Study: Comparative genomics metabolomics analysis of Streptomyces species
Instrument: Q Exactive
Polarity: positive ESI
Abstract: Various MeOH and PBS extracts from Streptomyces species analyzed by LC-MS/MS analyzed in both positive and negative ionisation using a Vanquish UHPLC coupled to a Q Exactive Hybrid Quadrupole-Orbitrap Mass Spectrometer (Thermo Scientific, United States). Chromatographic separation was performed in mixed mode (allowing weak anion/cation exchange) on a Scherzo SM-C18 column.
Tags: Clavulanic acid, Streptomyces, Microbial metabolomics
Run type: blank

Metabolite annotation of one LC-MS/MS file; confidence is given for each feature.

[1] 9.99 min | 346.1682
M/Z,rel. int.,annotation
81.0705,18,C6H9+
93.0704,14,C7H9+
95.0860,26,C7H11+
97.0653,12,C6H9O+
105.0703,29,C8H9+
107.0859,19,C8H11+
109.1016,25,C8H13+
111.0807,18,C7H11O+
119.0858,31,C9H11+
123.0807,53,C8H11O+
126.0221,48,C2H8NO3S+
133.1013,34,C10H13+
137.0962,30,C9H13O+
147.1169,18,C11H15+
161.0962,11,C11H13O+
163.1116,11,C11H15O+
175.1482,36,C13H19+
185.1328,12,C14H17+
193.1588,44,C13H21O+
203.1433,47,C14H19O+
221.1536,100,C14H21O2+
346.1685,43,C16H28NO5S+ (precursor)
Which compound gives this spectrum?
C16H28NO5S+; most likely C16H27NO5S as [M+H]+. No structure assigned. Confidence 0.71.

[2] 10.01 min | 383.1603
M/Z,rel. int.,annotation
70.0659,10,C4H8N+
81.0341,3,
86.0970,3,
98.0603,9,C5H8NO+
136.0756,6,C8H10NO+
140.0707,18,C7H10NO2+
143.0340,6,C6H7O4+
164.0708,4,C9H10NO2+
174.0925,3,
182.0814,100,C9H12NO3+
184.0758,87,C12H10NO+
185.0834,6,
210.0912,5,C14H12NO+
215.1307,4,
226.1227,6,C15H16NO+
254.1177,3,
323.1384,7,
337.1537,4,
347.1398,13,C21H19N2O3+
355.1655,14,C20H23N2O4+
365.1496,51,C21H21N2O4+
383.1596,34,C21H23N2O5+ (precursor)
What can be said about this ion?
Best formula C21H22N2O5 as [M+H]+; not identified further.

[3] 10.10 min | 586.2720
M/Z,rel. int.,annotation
70.0659,100,C4H8N+
84.0451,8,C4H6NO+
86.0970,9,C5H12N+
102.0553,12,C4H8NO2+
127.0870,4,
132.1023,2,
155.0817,6,C7H11N2O2+
187.1081,3,
197.1288,6,C10H17N2O2+
225.1238,2,
243.1342,4,C11H19N2O4+
269.1134,24,C12H17N2O5+
284.1243,19,C12H18N3O5+
326.1341,15,
384.1110,2,
385.1114,3,
415.2198,3,
455.1766,4,
542.2645,2,
Annotation?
C25H40N5O11+; most likely C25H39N5O11 as [M+H]+. No structure assigned. Confidence 0.97.

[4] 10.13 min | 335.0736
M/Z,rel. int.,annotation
75.0447,2,
81.0341,12,C5H5O+
85.0291,3,
98.9847,100,H4O4P+
99.0446,3,
109.0287,16,C6H5O2+
116.9949,4,
127.0393,5,C6H7O3+
163.0597,6,C6H11O5+
173.0211,20,C3H10O6P+
245.1515,2,
261.0372,20,C6H14O9P+
335.0727,10,C9H20O11P+ (precursor)
Best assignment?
C9H20O11P+; most likely C9H19O11P as [M+H]+. No structure assigned. Confidence 1.00.
Ranked candidates for C9H19O11P [M+H]+: Glycerylphosphoinositol, O=P(O)(OCC(O)CO)OC1C(O)C(O)C(O)C(O)C1O: 0.38 | O=P(O)(OCC(O)CO)OC1OC(CO)C(O)C(O)C1O: 0.04 | O=P(O)(OC(CO)CO)OC1C(O)C(O)C(O)C(O)C1O (in silico): 0.03 | not listed: 0.55

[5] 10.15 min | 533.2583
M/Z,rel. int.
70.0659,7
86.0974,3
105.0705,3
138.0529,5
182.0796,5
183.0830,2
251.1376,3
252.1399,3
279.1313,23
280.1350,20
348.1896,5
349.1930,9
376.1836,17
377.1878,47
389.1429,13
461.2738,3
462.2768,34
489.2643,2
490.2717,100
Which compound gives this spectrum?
No confident match or formula.

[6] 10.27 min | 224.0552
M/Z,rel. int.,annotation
87.0083,4,
113.9640,13,
114.0666,11,
120.0447,60,C7H6NO+
131.9745,9,
132.0811,4,
132.9589,7,
138.0549,7,C7H8NO2+
141.9588,8,
146.0238,100,
150.0552,4,
155.9748,20,
159.9692,12,
164.0344,10,C8H6NO3+
177.9566,11,
178.0502,4,
178.0839,4,
178.0995,6,
188.0343,18,C10H6NO3+
200.9727,12,
206.0449,65,C10H8NO4+
224.0562,4,C10H10NO5+ (precursor)
Best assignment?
C10H10NO5+; most likely C10H9NO5 as [M+H]+. No structure assigned. Confidence 0.99.
Ranked candidates for C10H9NO5 [M+H]+: 2-(2-carboxyacetamido)benzoic acid, O=C(O)CC(=O)Nc1ccccc1C(=O)O: 0.45 | not listed: 0.55

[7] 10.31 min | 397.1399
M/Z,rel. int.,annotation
70.0659,7,C4H8N+
96.0814,16,C6H10N+
122.0608,10,C7H8NO+
136.0764,7,C8H10NO+
162.0549,19,C9H8NO2+
175.0394,7,C10H7O3+
184.0766,13,C12H10NO+
200.0704,14,C12H10NO2+
209.0797,8,
228.0660,22,C13H10NO3+
242.1183,8,C15H16NO2+
243.0773,13,C13H11N2O3+
268.0978,10,C16H14NO3+
309.1245,10,C18H17N2O3+
327.0985,7,C17H15N2O5+
333.1237,7,C20H17N2O3+
351.1325,23,
361.1190,8,C21H17N2O4+
365.1516,10,
369.1445,100,C20H21N2O5+
379.1289,19,C21H19N2O5+
397.1347,14,
Annotation?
Ion formula C21H21N2O6+; adduct and structure open. Confidence 0.98.

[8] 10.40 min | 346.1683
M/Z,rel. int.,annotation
81.0705,15,C6H9+
93.0703,12,C7H9+
95.0860,26,C7H11+
97.0653,11,C6H9O+
105.0704,24,C8H9+
107.0860,21,C8H11+
109.1017,24,C8H13+
111.0809,16,C7H11O+
119.0859,34,C9H11+
123.0807,49,C8H11O+
126.0222,50,C2H8NO3S+
133.1014,32,C10H13+
135.1169,11,C10H15+
137.0961,30,C9H13O+
147.1168,17,C11H15+
163.1123,10,C11H15O+
175.1483,31,C13H19+
185.1332,10,C14H17+
193.1589,39,C13H21O+
203.1432,44,C14H19O+
221.1537,100,C14H21O2+
346.1685,39,C16H28NO5S+ (precursor)
Best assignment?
C16H28NO5S+; most likely C16H27NO5S as [M+H]+. No structure assigned. Confidence 0.71.

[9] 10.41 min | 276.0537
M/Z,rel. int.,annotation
80.0501,2,
82.0657,13,C5H8N+
86.9905,2,
94.0293,11,C5H4NO+
98.0606,9,C5H8NO+
124.0214,5,C6H6NS+
126.0551,16,C6H8NO2+
144.0655,20,C6H10NO3+
152.0167,13,C7H6NOS+
170.0271,28,C7H8NO2S+
172.0606,55,C7H10NO4+
174.0918,2,
184.0427,9,C8H10NO2S+
184.0754,5,
198.0220,7,C8H8NO3S+
202.0534,2,
216.0327,100,C8H10NO4S+
230.0483,58,C9H12NO4S+
230.0821,4,
234.0842,5,
258.1132,4,
276.0539,19,C10H14NO6S+ (precursor)
What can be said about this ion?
C10H14NO6S+; most likely C10H13NO6S as [M+H]+. No structure assigned. Confidence 0.84.

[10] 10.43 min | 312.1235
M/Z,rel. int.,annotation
70.0660,19,C4H8N+
86.0971,10,
95.0497,15,C6H7O+
120.0809,13,C8H10N+
130.0657,9,C9H8N+
169.1339,10,
180.0809,100,C13H10N+
194.0966,24,C14H12N+
196.1128,8,C14H14N+
206.0964,9,C15H12N+
209.0835,21,C14H11NO+•
222.0916,68,C15H12NO+
223.0994,74,C15H13NO+•
224.1072,8,C15H14NO+
234.0926,23,C16H12NO+
252.0325,9,
252.1032,23,C16H14NO2+
266.1028,9,
266.1498,8,
280.0273,8,
294.1129,12,C18H16NO3+
312.1228,92,C18H18NO4+ (precursor)
Identity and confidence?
Ion formula C18H18NO4+; adduct and structure open. Confidence 1.00.

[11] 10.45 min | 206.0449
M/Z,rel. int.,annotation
113.9640,4,
114.9665,2,
120.0446,3,
131.9743,3,
132.0447,6,C8H6NO+
146.0238,100,
146.0602,3,
150.0552,3,
164.0343,6,C8H6NO3+
178.0498,11,C9H8NO3+
188.0343,11,C10H6NO3+
206.0448,41,C10H8NO4+ (precursor)
Annotation?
Ion formula C10H8NO4+; adduct and structure open. Confidence 1.00.
Ranked candidates for C10H9NO5 [M+H-H2O]+: 2-(2-carboxyacetamido)benzoic acid, O=C(O)CC(=O)Nc1ccccc1C(=O)O: 0.43 | not listed: 0.57

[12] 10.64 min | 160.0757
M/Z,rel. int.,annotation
100.0760,1,
103.0950,1,
104.0499,1,
104.0964,1,
115.0546,6,C9H7+
116.0500,1,
117.0575,3,
118.0655,9,C8H8N+
132.0446,22,C8H6NO+
132.0809,36,C9H10N+
140.0495,1,
142.0653,13,C10H8N+
160.0758,100,C10H10NO+ (precursor)
Best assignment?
Ion formula C10H10NO+; adduct and structure open. Confidence 1.00.
